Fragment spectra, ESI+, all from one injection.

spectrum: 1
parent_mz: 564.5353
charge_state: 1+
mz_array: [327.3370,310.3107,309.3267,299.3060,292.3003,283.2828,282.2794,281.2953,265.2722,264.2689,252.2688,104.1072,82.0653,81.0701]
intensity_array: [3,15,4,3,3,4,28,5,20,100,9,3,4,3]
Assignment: Lipid: Cer 18:1;O2/18:1 (C36H69NO3, [M+H]+). RT 5.8 min.
Peak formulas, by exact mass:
  310.3107 C20H40NO+
  282.2794 C18H36NO+
  264.2689 C18H34N+
  252.2688 C17H34N+
  82.0653 C5H8N+

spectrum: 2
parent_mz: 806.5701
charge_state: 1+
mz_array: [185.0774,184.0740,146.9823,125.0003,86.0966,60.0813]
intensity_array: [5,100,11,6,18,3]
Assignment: [M+H]+ of PC 38:6, C46H80NO8P. RT 5.8 min.
Peak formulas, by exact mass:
  184.0740 C5H15NO4P+
  125.0003 C2H6O4P+
  86.0966 C5H12N+

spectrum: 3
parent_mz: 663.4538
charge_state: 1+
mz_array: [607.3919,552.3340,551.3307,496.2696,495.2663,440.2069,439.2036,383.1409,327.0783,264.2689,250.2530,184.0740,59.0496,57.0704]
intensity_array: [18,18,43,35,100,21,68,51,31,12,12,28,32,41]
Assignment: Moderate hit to Tris(2,4-di-tert-butylphenyl)phosphate, O(c1ccc(C(C)(C)C)cc1C(C)(C)C)P(=O)(Oc1ccc(C(C)(C)C)cc1C(C)(C)C)Oc1ccc(C(C)(C)C)cc1C(C)(C)C; C42H63O4P as [M+H]+. The formula is firmer than the structure. Class: Organic acids and derivatives > Organic phosphoric acids and derivatives. RT 5.8 min.
Peak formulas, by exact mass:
  607.3919 C38H56O4P+ loss of C4H8
  551.3307 C34H48O4P+ loss of C8H16
  495.2663 C30H40O4P+ loss of C12H24
  439.2036 C26H32O4P+
  383.1409 C22H24O4P+
  327.0783 C18H16O4P+

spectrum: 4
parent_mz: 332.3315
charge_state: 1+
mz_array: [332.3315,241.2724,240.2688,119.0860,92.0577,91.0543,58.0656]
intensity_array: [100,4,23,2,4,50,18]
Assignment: Composition C23H42N+; not identified further. Likely class: Benzene and substituted derivatives. RT 5.8 min.
Peak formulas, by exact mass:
  332.3315 C23H42N+ (precursor)
  240.2688 C16H34N+ loss of C7H8
  91.0543 C7H7+
  58.0656 C3H8N+

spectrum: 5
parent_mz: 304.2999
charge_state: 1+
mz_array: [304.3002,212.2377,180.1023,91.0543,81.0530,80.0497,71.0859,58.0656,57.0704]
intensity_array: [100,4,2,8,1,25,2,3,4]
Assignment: Composition C21H38N+; not identified further. RT 5.9 min.
Peak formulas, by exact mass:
  304.3002 C21H38N+ (precursor)
  212.2377 C14H30N+ loss of C7H8
  91.0543 C7H7+
  80.0497 C5H6N+
  71.0859 C5H11+
  58.0656 C3H8N+
  57.0704 C4H9+

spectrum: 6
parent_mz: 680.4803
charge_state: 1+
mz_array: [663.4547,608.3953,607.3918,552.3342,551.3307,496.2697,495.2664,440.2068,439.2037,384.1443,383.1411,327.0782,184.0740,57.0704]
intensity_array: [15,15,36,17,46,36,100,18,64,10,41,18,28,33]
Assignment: Composition C42H67NO4P+; not identified further. Likely class: Organic phosphoric acids and derivatives. RT 5.9 min.
Peak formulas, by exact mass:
  663.4547 C42H64O4P+ loss of NH3
  607.3918 C38H56O4P+ loss of C4H11N
  551.3307 C34H48O4P+ loss of C8H19N
  495.2664 C30H40O4P+ loss of C12H27N
  439.2037 C26H32O4P+
  383.1411 C22H24O4P+
  327.0782 C18H16O4P+
  184.0740 C5H15NO4P+
  57.0704 C4H9+

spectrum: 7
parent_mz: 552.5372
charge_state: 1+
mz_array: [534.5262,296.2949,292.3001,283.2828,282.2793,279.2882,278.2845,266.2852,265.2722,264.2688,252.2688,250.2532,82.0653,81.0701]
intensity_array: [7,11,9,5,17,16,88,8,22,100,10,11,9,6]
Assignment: Cer 35:1;O2, C35H69NO3, [M+H]+; ceramide by its class-specific fragments. RT 5.9 min.
Peak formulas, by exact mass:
  534.5262 C35H68NO2+ loss of H2O
  296.2949 C19H38NO+
  292.3001 C20H38N+
  282.2793 C18H36NO+
  278.2845 C19H36N+
  266.2852 C18H36N+
  264.2688 C18H34N+
  252.2688 C17H34N+
  250.2532 C17H32N+
  82.0653 C5H8N+
  81.0701 C6H9+

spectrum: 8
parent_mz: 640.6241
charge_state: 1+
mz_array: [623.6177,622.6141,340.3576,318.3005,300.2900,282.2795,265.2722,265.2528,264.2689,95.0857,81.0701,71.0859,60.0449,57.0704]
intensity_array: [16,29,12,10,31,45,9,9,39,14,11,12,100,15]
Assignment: Likely formula C40H81NO4 ([M+H]+, ion C40H82NO4+). Likely class: Sphingolipids. RT 5.9 min.
Peak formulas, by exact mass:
  622.6141 C40H80NO3+ loss of H2O
  340.3576 C22H46NO+
  318.3005 C18H40NO3+
  300.2900 C18H38NO2+
  282.2795 C18H36NO+
  265.2528 C18H33O+
  264.2689 C18H34N+
  95.0857 C7H11+
  81.0701 C6H9+
  71.0859 C5H11+
  60.0449 C2H6NO+
  57.0704 C4H9+

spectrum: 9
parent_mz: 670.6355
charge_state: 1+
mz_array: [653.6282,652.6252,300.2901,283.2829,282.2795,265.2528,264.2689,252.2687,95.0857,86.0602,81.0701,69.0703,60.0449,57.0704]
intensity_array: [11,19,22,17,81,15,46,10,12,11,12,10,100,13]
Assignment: Composition C41H84NO5+; not identified further. Likely class: Sphingolipids. RT 5.9 min.
Peak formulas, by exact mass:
  652.6252 C41H82NO4+ loss of H2O
  300.2901 C18H38NO2+
  282.2795 C18H36NO+
  265.2528 C18H33O+
  264.2689 C18H34N+
  252.2687 C17H34N+
  95.0857 C7H11+
  86.0602 C4H8NO+
  81.0701 C6H9+
  69.0703 C5H9+
  60.0449 C2H6NO+
  57.0704 C4H9+

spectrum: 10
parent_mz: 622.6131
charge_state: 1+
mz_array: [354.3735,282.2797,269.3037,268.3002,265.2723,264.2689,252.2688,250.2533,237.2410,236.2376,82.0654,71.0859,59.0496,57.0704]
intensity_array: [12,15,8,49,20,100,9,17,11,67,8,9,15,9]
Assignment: Fragments are those of a ceramide. Mass fits Cer 40:1;O2, C40H79NO3, as [M+H]+. Co-elutes with scan 8, which gives this ion as a fragment: possibly formed in the source. RT 5.9 min.
Peak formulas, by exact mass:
  354.3735 C23H48NO+
  282.2797 C18H36NO+
  268.3002 C18H38N+
  264.2689 C18H34N+
  252.2688 C17H34N+
  250.2533 C17H32N+
  236.2376 C16H30N+
  82.0654 C5H8N+
  71.0859 C5H11+
  59.0496 C3H7O+
  57.0704 C4H9+

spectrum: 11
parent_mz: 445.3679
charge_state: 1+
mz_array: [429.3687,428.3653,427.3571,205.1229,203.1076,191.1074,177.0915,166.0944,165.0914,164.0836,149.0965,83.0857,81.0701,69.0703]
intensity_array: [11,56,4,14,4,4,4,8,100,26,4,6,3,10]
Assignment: Composition C29H49O3+; not identified further. Likely class: Prenol lipids. RT 6.0 min.
Peak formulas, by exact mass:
  428.3653 C29H48O2+•
  205.1229 C13H17O2+
  191.1074 C12H15O2+
  165.0914 C10H13O2+
  164.0836 C10H12O2+•
  149.0965 C10H13O+
  83.0857 C6H11+
  69.0703 C5H9+

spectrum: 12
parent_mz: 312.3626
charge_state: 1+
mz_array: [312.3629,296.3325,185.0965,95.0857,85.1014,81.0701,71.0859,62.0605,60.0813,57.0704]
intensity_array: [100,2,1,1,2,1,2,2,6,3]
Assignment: Formula only (level 4): ion C21H46N+; adduct uncertain. RT 6.0 min.
Peak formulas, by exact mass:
  312.3629 C21H46N+ (precursor)
  296.3325 C20H42N+ loss of CH4
  85.1014 C6H13+
  71.0859 C5H11+
  60.0813 C3H10N+
  57.0704 C4H9+

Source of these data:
Organism: Mus musculus
MS platform: Q-Exactive
Run details: material: feces; genotype: Apoe knockout
Project: ApoEKO IHC mousegut
